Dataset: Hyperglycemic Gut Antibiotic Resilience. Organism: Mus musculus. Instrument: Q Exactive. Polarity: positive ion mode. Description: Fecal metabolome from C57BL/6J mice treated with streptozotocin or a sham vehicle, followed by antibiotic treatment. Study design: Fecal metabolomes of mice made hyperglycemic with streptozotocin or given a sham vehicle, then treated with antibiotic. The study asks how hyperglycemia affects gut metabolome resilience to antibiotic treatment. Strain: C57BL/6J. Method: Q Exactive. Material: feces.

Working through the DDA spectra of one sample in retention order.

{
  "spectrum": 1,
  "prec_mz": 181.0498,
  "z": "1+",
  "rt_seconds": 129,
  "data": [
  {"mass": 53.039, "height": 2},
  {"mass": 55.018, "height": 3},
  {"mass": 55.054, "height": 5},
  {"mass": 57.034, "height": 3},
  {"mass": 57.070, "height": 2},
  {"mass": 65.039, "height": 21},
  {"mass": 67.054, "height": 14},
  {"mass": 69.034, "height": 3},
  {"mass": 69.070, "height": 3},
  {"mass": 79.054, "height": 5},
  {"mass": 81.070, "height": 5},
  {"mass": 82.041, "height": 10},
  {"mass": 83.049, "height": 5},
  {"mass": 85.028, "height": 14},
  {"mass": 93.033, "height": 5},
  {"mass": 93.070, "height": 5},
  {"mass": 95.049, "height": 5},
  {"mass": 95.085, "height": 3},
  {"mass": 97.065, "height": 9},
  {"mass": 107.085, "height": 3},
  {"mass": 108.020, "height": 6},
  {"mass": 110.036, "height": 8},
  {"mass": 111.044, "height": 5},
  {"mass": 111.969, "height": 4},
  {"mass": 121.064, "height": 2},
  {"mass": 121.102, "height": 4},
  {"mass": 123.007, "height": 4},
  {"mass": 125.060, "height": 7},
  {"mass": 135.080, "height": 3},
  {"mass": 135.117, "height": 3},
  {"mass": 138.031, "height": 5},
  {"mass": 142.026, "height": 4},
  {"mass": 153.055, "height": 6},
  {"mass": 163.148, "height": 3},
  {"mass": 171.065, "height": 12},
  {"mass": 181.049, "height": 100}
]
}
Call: Composition C9H9O4+; not identified further. (p = 1.00).
Annotated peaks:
53.039 = C4H5+
55.018 = C3H3O+
57.034 = C3H5O+
65.039 = C5H5+
67.054 = C5H7+
69.034 = C4H5O+
79.054 = C6H7+
81.070 = C6H9+
83.049 = C5H7O+
85.028 = C4H5O2+
93.033 = C6H5O+
93.070 = C7H9+
95.049 = C6H7O+
97.065 = C6H9O+
108.020 = C6H4O2+•
110.036 = C6H6O2+•
111.044 = C6H7O2+
125.060 = C7H9O2+
138.031 = C7H6O3+•
142.026 = C6H6O4+•
153.055 = C8H9O3+
181.049 = C9H9O4+ (precursor)

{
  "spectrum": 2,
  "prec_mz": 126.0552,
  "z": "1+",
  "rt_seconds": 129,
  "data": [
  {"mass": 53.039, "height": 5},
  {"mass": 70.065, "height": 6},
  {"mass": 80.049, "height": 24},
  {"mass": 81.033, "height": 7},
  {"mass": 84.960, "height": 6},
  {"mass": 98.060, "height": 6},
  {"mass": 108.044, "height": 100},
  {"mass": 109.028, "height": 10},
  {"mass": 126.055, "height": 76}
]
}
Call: Composition C6H8NO2+; not identified further. (p = 1.00).
Annotated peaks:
53.039 = C4H5+
70.065 = C4H8N+
80.049 = C5H6N+
81.033 = C5H5O+
98.060 = C5H8NO+
108.044 = C6H6NO+
109.028 = C6H5O2+
126.055 = C6H8NO2+ (precursor)

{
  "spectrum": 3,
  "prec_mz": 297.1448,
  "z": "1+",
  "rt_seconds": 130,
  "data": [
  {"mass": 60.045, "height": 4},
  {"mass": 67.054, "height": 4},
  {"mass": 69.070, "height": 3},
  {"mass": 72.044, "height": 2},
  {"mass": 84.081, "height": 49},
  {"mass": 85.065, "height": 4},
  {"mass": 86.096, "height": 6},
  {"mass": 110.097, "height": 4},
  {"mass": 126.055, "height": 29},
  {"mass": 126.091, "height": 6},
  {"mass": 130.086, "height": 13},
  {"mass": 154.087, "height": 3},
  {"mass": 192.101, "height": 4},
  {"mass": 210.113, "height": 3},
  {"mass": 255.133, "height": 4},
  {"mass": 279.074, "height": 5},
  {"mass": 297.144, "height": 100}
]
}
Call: Ion C14H21N2O5+, likely [M+H]+ of C14H20N2O5; structure open. Likely class: Carboxylic acids and derivatives. (p = 0.96).
Annotated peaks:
60.045 = C2H6NO+
67.054 = C5H7+
69.070 = C5H9+
72.044 = C3H6NO+
84.081 = C5H10N+
85.065 = C5H9O+
86.096 = C5H12N+
110.097 = C7H12N+
126.055 = C6H8NO2+
126.091 = C7H12NO+
130.086 = C6H12NO2+
154.087 = C8H12NO2+
192.101 = C11H14NO2+
210.113 = C11H16NO3+
255.133 = C12H19N2O4+
297.144 = C14H21N2O5+ (precursor)
Structure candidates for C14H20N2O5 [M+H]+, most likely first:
CC(=O)NC(CCCCn1cc(O)c(=O)cc1C)C(=O)O (in silico) (10%)
CC(=O)NC(CCCCn1ccc(=O)c(O)c1C)C(=O)O (in silico) (7%)
something else (83%)
